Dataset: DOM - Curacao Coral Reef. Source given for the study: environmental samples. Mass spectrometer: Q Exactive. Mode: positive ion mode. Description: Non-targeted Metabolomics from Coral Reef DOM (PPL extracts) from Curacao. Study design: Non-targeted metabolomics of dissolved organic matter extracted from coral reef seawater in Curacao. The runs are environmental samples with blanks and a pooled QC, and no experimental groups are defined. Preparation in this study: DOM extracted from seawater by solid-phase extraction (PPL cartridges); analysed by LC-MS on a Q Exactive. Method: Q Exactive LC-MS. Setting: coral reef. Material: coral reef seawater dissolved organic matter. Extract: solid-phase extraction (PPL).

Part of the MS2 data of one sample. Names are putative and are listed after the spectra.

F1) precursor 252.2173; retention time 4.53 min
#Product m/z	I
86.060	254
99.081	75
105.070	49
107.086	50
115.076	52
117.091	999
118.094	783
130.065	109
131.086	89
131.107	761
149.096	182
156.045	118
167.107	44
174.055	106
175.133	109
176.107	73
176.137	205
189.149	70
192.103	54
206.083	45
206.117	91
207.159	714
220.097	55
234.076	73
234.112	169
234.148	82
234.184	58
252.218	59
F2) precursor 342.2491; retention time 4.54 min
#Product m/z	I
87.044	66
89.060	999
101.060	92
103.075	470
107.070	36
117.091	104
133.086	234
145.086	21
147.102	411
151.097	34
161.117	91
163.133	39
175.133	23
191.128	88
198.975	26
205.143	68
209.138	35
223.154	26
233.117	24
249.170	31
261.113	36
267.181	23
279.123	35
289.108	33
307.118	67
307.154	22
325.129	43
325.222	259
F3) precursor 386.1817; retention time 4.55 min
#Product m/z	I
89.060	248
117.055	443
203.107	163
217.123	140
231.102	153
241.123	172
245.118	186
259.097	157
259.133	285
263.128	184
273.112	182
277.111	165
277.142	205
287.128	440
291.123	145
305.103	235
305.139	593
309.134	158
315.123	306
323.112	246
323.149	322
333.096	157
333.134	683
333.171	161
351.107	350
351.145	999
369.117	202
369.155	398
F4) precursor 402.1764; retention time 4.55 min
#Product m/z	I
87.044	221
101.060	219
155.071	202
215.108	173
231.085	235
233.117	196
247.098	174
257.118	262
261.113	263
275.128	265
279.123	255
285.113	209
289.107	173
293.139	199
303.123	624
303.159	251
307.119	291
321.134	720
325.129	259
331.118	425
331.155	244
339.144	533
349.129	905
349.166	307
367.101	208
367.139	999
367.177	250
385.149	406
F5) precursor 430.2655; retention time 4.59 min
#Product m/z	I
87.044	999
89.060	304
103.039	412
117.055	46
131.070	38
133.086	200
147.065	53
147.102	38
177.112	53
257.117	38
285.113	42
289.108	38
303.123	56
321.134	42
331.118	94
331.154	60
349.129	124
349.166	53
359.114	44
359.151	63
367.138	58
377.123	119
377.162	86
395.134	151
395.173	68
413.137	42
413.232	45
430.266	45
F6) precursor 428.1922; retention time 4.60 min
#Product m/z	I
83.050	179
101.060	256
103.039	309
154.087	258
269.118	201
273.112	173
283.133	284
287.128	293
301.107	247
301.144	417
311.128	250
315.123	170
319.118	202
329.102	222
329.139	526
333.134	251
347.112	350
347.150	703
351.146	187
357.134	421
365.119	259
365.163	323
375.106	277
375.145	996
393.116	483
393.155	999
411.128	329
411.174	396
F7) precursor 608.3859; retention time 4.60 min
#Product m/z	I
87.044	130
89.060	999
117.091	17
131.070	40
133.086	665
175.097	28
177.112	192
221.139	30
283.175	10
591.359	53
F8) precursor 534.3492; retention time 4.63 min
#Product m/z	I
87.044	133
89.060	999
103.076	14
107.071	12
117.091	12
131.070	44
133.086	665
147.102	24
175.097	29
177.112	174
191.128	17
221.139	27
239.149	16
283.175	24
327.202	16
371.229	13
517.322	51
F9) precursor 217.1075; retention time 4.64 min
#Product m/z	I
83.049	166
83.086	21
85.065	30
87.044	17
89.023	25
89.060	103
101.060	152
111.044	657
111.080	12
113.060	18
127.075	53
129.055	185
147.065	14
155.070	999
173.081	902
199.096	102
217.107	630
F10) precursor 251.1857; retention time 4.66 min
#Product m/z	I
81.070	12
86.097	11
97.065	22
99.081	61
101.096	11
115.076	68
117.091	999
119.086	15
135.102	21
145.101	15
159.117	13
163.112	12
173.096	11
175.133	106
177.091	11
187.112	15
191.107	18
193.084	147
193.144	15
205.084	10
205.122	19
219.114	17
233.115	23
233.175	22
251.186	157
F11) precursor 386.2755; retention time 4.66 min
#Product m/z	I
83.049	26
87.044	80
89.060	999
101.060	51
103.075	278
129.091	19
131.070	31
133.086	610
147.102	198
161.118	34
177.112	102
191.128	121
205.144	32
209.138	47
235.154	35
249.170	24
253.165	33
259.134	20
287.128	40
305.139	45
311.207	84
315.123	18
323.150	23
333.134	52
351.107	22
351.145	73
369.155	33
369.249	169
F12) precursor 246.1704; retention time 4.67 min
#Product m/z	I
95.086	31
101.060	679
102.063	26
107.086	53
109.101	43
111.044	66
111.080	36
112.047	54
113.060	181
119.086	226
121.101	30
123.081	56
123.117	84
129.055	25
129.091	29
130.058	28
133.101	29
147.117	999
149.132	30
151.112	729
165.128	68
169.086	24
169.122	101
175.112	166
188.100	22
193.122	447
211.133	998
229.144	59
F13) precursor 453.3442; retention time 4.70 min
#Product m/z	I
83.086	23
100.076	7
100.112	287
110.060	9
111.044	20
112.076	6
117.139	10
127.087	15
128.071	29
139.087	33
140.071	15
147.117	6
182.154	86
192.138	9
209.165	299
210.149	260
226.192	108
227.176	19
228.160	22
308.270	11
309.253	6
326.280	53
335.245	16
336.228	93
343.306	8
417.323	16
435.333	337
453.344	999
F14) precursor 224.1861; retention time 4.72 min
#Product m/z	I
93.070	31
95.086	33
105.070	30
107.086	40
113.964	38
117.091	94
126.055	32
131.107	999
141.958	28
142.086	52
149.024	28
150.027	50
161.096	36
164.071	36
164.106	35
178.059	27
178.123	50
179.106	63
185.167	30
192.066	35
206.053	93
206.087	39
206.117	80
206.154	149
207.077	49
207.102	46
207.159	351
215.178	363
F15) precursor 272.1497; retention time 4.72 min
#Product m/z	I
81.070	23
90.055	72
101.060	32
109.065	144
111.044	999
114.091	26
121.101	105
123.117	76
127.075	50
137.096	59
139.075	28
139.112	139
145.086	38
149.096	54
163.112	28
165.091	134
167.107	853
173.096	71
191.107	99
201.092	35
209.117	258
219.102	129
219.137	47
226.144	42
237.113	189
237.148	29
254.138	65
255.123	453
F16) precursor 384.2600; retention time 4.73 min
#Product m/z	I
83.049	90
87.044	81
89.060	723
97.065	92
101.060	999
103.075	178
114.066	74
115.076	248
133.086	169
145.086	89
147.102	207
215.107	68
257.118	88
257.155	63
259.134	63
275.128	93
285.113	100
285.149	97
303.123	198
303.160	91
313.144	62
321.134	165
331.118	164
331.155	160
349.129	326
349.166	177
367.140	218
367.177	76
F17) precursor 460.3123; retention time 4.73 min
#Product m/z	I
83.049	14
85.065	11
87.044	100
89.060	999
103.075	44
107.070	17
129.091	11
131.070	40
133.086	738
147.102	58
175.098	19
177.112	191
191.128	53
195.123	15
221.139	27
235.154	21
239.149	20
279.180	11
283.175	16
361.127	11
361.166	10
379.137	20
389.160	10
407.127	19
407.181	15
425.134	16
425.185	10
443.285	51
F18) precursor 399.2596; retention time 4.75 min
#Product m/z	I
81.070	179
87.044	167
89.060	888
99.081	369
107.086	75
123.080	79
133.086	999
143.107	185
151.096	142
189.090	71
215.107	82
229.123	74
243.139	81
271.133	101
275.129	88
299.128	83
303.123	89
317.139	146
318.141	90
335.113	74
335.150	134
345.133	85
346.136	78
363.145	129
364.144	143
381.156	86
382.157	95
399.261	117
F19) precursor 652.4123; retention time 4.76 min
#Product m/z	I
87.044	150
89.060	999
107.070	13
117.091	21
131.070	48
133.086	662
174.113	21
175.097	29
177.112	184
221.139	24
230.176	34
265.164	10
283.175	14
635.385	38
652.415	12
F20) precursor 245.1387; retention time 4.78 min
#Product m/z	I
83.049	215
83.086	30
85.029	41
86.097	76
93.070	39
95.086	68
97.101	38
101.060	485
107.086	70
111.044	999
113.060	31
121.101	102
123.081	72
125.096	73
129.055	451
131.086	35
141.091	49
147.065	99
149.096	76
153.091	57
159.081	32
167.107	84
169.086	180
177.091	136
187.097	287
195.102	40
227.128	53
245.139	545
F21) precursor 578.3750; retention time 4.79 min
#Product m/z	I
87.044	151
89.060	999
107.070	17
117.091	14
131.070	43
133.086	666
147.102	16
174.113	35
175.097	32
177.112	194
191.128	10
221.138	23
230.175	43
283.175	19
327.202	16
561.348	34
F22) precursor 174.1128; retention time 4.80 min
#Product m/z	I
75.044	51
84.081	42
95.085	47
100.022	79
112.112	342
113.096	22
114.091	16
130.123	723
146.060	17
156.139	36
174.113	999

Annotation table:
F1 (252.2173): The ion is C12H30NO4+. Class: Organooxygen compounds.
Fragment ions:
- 252.218 = precursor
- 207.159 = C10H23O4+ (C2H7N lost)
- 189.149 = C10H21O3+ (C2H9NO lost)
- 175.133 = C9H19O3+ (C3H11NO lost)
- 131.107 = C7H15O2+
- 117.091 = C6H13O2+
- 115.076 = C6H11O2+
- 107.086 = C8H11+
- 105.070 = C8H9+
- 99.081 = C6H11O+
F2 (342.2491): C15H36NO7+; most likely C15H32O7 as [M+NH4]+. No structure assigned. Class: Organooxygen compounds.
Fragment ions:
- 325.222 = C15H33O7+ (NH3 lost)
- 161.117 = C8H17O3+
- 147.102 = C7H15O3+
- 133.086 = C6H13O3+
- 117.091 = C6H13O2+
- 103.075 = C5H11O2+
- 101.060 = C5H9O2+
- 89.060 = C4H9O2+
- 87.044 = C4H7O2+
F3 (386.1817): C18H28NO8+; most likely C18H24O8 as [M+NH4]+. No structure assigned. Confidence 0.96.
Fragment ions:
- 369.155 = C18H25O8+ (NH3 lost)
- 351.145 = C18H23O7+ (H2O + NH3 lost)
- 333.134 = C18H21O6+ (2 H2O + NH3 lost)
- 323.149 = C17H23O6+ (CH5NO2 lost)
- 323.112 = C16H19O7+ (C2H9NO lost)
- 315.123 = C18H19O5+ (H9NO3 lost)
- 305.139 = C17H21O5+ (CH7NO3 lost)
- 305.103 = C16H17O6+ (C2H11NO2 lost)
- 291.123 = C16H19O5+ (C2H9NO3 lost)
- 287.128 = C17H19O4+ (CH9NO4 lost)
- 273.112 = C16H17O4+
- 263.128 = C15H19O4+
- 259.133 = C16H19O3+
- 259.097 = C15H15O4+
- 245.118 = C15H17O3+
- 241.123 = C16H17O2+
- 217.123 = C14H17O2+
- 203.107 = C13H15O2+
- 117.055 = C5H9O3+
- 89.060 = C4H9O2+
F4 (402.1764): C18H28NO9+; most likely C18H24O9 as [M+NH4]+. No structure assigned. Confidence 0.94.
Fragment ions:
- 385.149 = C18H25O9+ (NH3 lost)
- 367.139 = C18H23O8+ (H2O + NH3 lost)
- 349.129 = C18H21O7+ (2 H2O + NH3 lost)
- 339.144 = C17H23O7+ (CH5NO2 lost)
- 331.118 = C18H19O6+ (H9NO3 lost)
- 325.129 = C16H21O7+ (C2H7NO2 lost)
- 321.134 = C17H21O6+ (CH7NO3 lost)
- 307.119 = C16H19O6+ (C2H9NO3 lost)
- 303.123 = C17H19O5+ (CH9NO4 lost)
- 293.139 = C16H21O5+
- 289.107 = C16H17O5+
- 285.113 = C17H17O4+
- 279.123 = C15H19O5+
- 275.128 = C16H19O4+
- 261.113 = C15H17O4+
- 257.118 = C16H17O3+
- 233.117 = C14H17O3+
- 215.108 = C14H15O2+
- 155.071 = C8H11O3+
- 101.060 = C5H9O2+
- 87.044 = C4H7O2+
F5 (430.2655): C18H40NO10+; most likely C18H36O10 as [M+NH4]+. No structure assigned. Confidence 0.98.
Fragment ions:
- 430.266 = precursor
- 177.112 = C8H17O4+
- 147.065 = C6H11O4+
- 133.086 = C6H13O3+
- 117.055 = C5H9O3+
- 103.039 = C4H7O3+
- 89.060 = C4H9O2+
- 87.044 = C4H7O2+
F6 (428.1922): The ion is C20H30NO9+. Confidence 1.00.
Fragment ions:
- 393.155 = C20H25O8+ (H2O + NH3 lost)
- 375.145 = C20H23O7+ (2 H2O + NH3 lost)
- 357.134 = C20H21O6+ (H9NO3 lost)
- 347.150 = C19H23O6+ (CH7NO3 lost)
- 347.112 = C18H19O7+ (C2H11NO2 lost)
- 333.134 = C18H21O6+ (C2H9NO3 lost)
- 329.139 = C19H21O5+ (CH9NO4 lost)
- 329.102 = C18H17O6+ (C2H13NO3 lost)
- 319.118 = C17H19O6+
- 315.123 = C18H19O5+
- 311.128 = C19H19O4+
- 301.144 = C18H21O4+
- 301.107 = C17H17O5+
- 287.128 = C17H19O4+
- 283.133 = C18H19O3+
- 269.118 = C17H17O3+
- 154.087 = C8H12NO2+
- 103.039 = C4H7O3+
- 101.060 = C5H9O2+
- 83.050 = C5H7O+
F7 (608.3859): C26H54O14, [M+NH4]+: HO-PEG13-OH or an isomer (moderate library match). OCCOCCOCCOCCOCCOCCOCCOCCOCCOCCOCCOCCOCCO.
Fragment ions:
- 221.139 = C10H21O5+
- 177.112 = C8H17O4+
- 133.086 = C6H13O3+
- 117.091 = C6H13O2+
- 89.060 = C4H9O2+
- 87.044 = C4H7O2+
F8 (534.3492): C23H52NO12+; most likely C23H48O12 as [M+NH4]+. No structure assigned. Class: Organooxygen compounds. Confidence 0.99.
Chance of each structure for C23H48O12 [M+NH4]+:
- CC(O)COCCOCCOCCOCCOCCOCCOCCOCCOCCOCCO 0.30
- COCCOCCOCCOCCOCCOCCOCCOCCOCCOCCOCCO 0.28
- OCCCOCCOCCOCCOCCOCCOCCOCCOCCOCCOCCO 0.12
- CC(CO)OCCOCCOCCOCCOCCOCCOCCOCCOCCOCCO (in silico) 0.03
- other 0.27
Fragment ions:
- 517.322 = C23H49O12+ (NH3 lost)
- 177.112 = C8H17O4+
- 133.086 = C6H13O3+
- 131.070 = C6H11O3+
- 89.060 = C4H9O2+
- 87.044 = C4H7O2+
F9 (217.1075): The ion is C10H17O5+.
Fragment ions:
- 217.107 = precursor
- 199.096 = C10H15O4+ (H2O lost)
- 173.081 = C8H13O4+ (C2H4O lost)
- 155.070 = C8H11O3+ (C2H6O2 lost)
- 129.055 = C6H9O3+ (C4H8O2 lost)
- 127.075 = C7H11O2+ (C3H6O3 lost)
- 111.044 = C6H7O2+
- 101.060 = C5H9O2+
- 89.060 = C4H9O2+
- 83.049 = C5H7O+
F10 (251.1857): C12H27O5+; most likely C12H26O5 as [M+H]+. No structure assigned. Class: Organooxygen compounds.
Chance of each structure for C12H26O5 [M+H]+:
- CC(O)COCC(C)OC(C)COCC(C)O 0.29
- Tetrapropylene glycol, CC(O)COC(C)COC(C)COC(C)CO 0.18
- CC(O)COC(C)COCC(C)OCC(C)O 0.17
- 1-[2-[2-(2-hydroxypropoxy)propoxy]propoxy]propan-2-ol, CC(O)COCC(C)OCC(C)OCC(C)O 0.09
- 3-[3-[3-(3-hydroxypropoxy)propoxy]propoxy]propan-1-ol, OCCCOCCCOCCCOCCCO 0.09
- other 0.18
Fragment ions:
- 251.186 = precursor
- 175.133 = C9H19O3+ (C3H8O2 lost)
- 117.091 = C6H13O2+
- 115.076 = C6H11O2+
- 99.081 = C6H11O+
F11 (386.2755): C17H40NO8+; most likely C17H36O8 as [M+NH4]+. No structure assigned. Class: Organooxygen compounds.
Fragment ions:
- 369.249 = C17H37O8+ (NH3 lost)
- 311.207 = C14H31O7+ (C3H9NO lost)
- 209.138 = C9H21O5+
- 191.128 = C9H19O4+
- 177.112 = C8H17O4+
- 147.102 = C7H15O3+
- 133.086 = C6H13O3+
- 103.075 = C5H11O2+
- 101.060 = C5H9O2+
- 89.060 = C4H9O2+
- 87.044 = C4H7O2+
F12 (246.1704): The ion is C12H24NO4+. Confidence 1.00.
Fragment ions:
- 229.144 = C12H21O4+ (NH3 lost)
- 211.133 = C12H19O3+ (H2O + NH3 lost)
- 193.122 = C12H17O2+ (2 H2O + NH3 lost)
- 175.112 = C12H15O+ (H9NO3 lost)
- 169.122 = C10H17O2+ (C2H7NO2 lost)
- 165.128 = C11H17O+ (CH7NO3 lost)
- 151.112 = C10H15O+ (C2H9NO3 lost)
- 147.117 = C11H15+ (CH9NO4 lost)
- 123.117 = C9H15+
- 123.081 = C8H11O+
- 119.086 = C9H11+
- 113.060 = C6H9O2+
- 111.044 = C6H7O2+
- 109.101 = C8H13+
- 107.086 = C8H11+
- 101.060 = C5H9O2+
F13 (453.3442): The ion is C24H45N4O4+. Class: Lactams. Confidence 1.00.
Fragment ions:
- 453.344 = precursor
- 435.333 = C24H43N4O3+ (H2O lost)
- 417.323 = C24H41N4O2+ (2 H2O lost)
- 336.228 = C18H30N3O3+
- 335.245 = C18H31N4O2+
- 326.280 = C18H36N3O2+
- 228.160 = C12H22NO3+
- 227.176 = C12H23N2O2+
- 226.192 = C12H24N3O+
- 210.149 = C12H20NO2+
- 209.165 = C12H21N2O+
- 182.154 = C11H20NO+
- 140.071 = C7H10NO2+
- 139.087 = C7H11N2O+
- 128.071 = C6H10NO2+
- 127.087 = C6H11N2O+
- 111.044 = C6H7O2+
- 100.112 = C6H14N+
- 83.086 = C6H11+
F14 (224.1861): C10H26NO4+; most likely C10H22O4 as [M+NH4]+. No structure assigned. Class: Organooxygen compounds. Confidence 0.95.
Chance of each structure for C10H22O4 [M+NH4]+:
- COCC(C)OCC(C)OCC(C)O 0.19
- 1-[1-(2-methoxypropoxy)propan-2-yloxy]propan-2-ol, COC(C)COCC(C)OCC(C)O 0.05
- 3-[3-(3-methoxypropoxy)propoxy]propan-1-ol, COCCCOCCCOCCCO 0.04
- 1-[2-(2-methoxypropoxy)propoxy]propan-2-ol, COC(C)COC(C)COCC(C)O 0.04
- other 0.68
Fragment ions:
- 207.159 = C10H23O4+ (NH3 lost)
- 131.107 = C7H15O2+ (C3H11NO2 lost)
- 117.091 = C6H13O2+
F15 (272.1497): The ion is C13H22NO5+.
Fragment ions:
- 255.123 = C13H19O5+ (NH3 lost)
- 254.138 = C13H20NO4+ (H2O lost)
- 237.113 = C13H17O4+ (H2O + NH3 lost)
- 226.144 = C12H20NO3+ (CH2O2 lost)
- 219.102 = C13H15O3+ (2 H2O + NH3 lost)
- 209.117 = C12H17O3+ (CH5NO2 lost)
- 191.107 = C12H15O2+ (CH7NO3 lost)
- 173.096 = C12H13O+ (CH9NO4 lost)
- 167.107 = C10H15O2+
- 165.091 = C10H13O2+
- 149.096 = C10H13O+
- 139.112 = C9H15O+
- 137.096 = C9H13O+
- 127.075 = C7H11O2+
- 123.117 = C9H15+
- 121.101 = C9H13+
- 111.044 = C6H7O2+
- 109.065 = C7H9O+
F16 (384.2600): C17H38NO8+; most likely C17H34O8 as [M+NH4]+. No structure assigned.
Fragment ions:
- 147.102 = C7H15O3+
- 145.086 = C7H13O3+
- 133.086 = C6H13O3+
- 115.076 = C6H11O2+
- 103.075 = C5H11O2+
- 101.060 = C5H9O2+
- 97.065 = C6H9O+
- 89.060 = C4H9O2+
- 87.044 = C4H7O2+
- 83.049 = C5H7O+
F17 (460.3123): C20H46NO10+; most likely C20H42O10 as [M+NH4]+. No structure assigned. Class: Organooxygen compounds. Confidence 0.98.
Fragment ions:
- 443.285 = C20H43O10+ (NH3 lost)
- 191.128 = C9H19O4+
- 177.112 = C8H17O4+
- 147.102 = C7H15O3+
- 133.086 = C6H13O3+
- 131.070 = C6H11O3+
- 103.075 = C5H11O2+
- 89.060 = C4H9O2+
- 87.044 = C4H7O2+
F18 (399.2596): C18H39O9+; most likely C18H38O9 as [M+H]+. No structure assigned. Confidence 0.93.
Fragment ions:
- 399.261 = precursor
- 215.107 = C14H15O2+
- 189.090 = C12H13O2+
- 151.096 = C6H15O4+
- 143.107 = C8H15O2+
- 133.086 = C6H13O3+
- 123.080 = C8H11O+
- 107.086 = C8H11+
- 99.081 = C6H11O+
- 89.060 = C4H9O2+
- 87.044 = C4H7O2+
- 81.070 = C6H9+
F19 (652.4123): Level 3: C28H58O15 | [M+NH4]+ | HO-PEG14-OH or isomer | OCCOCCOCCOCCOCCOCCOCCOCCOCCOCCOCCOCCOCCOCCO.
Fragment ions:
- 652.415 = precursor
- 635.385 = C28H59O15+ (NH3 lost)
- 221.139 = C10H21O5+
- 177.112 = C8H17O4+
- 175.097 = C8H15O4+
- 133.086 = C6H13O3+
- 131.070 = C6H11O3+
- 117.091 = C6H13O2+
- 89.060 = C4H9O2+
- 87.044 = C4H7O2+
F20 (245.1387): The ion is C12H21O5+. Confidence 0.99.
Fragment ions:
- 245.139 = precursor
- 227.128 = C12H19O4+ (H2O lost)
- 187.097 = C9H15O4+ (C3H6O lost)
- 177.091 = C11H13O2+ (CH8O3 lost)
- 169.086 = C9H13O3+ (C3H8O2 lost)
- 167.107 = C10H15O2+ (C2H6O3 lost)
- 153.091 = C9H13O2+ (C3H8O3 lost)
- 149.096 = C10H13O+ (C2H8O4 lost)
- 147.065 = C6H11O4+ (C6H10O lost)
- 141.091 = C8H13O2+
- 129.055 = C6H9O3+
- 125.096 = C8H13O+
- 123.081 = C8H11O+
- 121.101 = C9H13+
- 111.044 = C6H7O2+
- 107.086 = C8H11+
- 101.060 = C5H9O2+
- 95.086 = C7H11+
- 85.029 = C4H5O2+
- 83.049 = C5H7O+
F21 (578.3750): C25H56NO13+; most likely C25H52O13 as [M+NH4]+. No structure assigned. Class: Organooxygen compounds. Confidence 1.00.
Chance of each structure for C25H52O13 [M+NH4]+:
- COCCOCCOCCOCCOCCOCCOCCOCCOCCOCCOCCOCCO 0.30
- CC(O)COCCOCCOCCOCCOCCOCCOCCOCCOCCOCCOCCO 0.13
- OCCCOCCOCCOCCOCCOCCOCCOCCOCCOCCOCCOCCO (in silico) 0.04
- other 0.53
Fragment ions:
- 230.175 = C12H24NO3+
- 177.112 = C8H17O4+
- 133.086 = C6H13O3+
- 131.070 = C6H11O3+
- 89.060 = C4H9O2+
- 87.044 = C4H7O2+
F22 (174.1128): The ion is C8H16NO3+. Possibly formed in the source.
Fragment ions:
- 174.113 = precursor
- 130.123 = C7H16NO+ (CO2 lost)
- 112.112 = C7H14N+ (CH2O3 lost)
- 95.085 = C7H11+ (CH5NO3 lost)
- 84.081 = C5H10N+ (C3H6O3 lost)
- 75.044 = C3H7O2+ (C5H9NO lost)
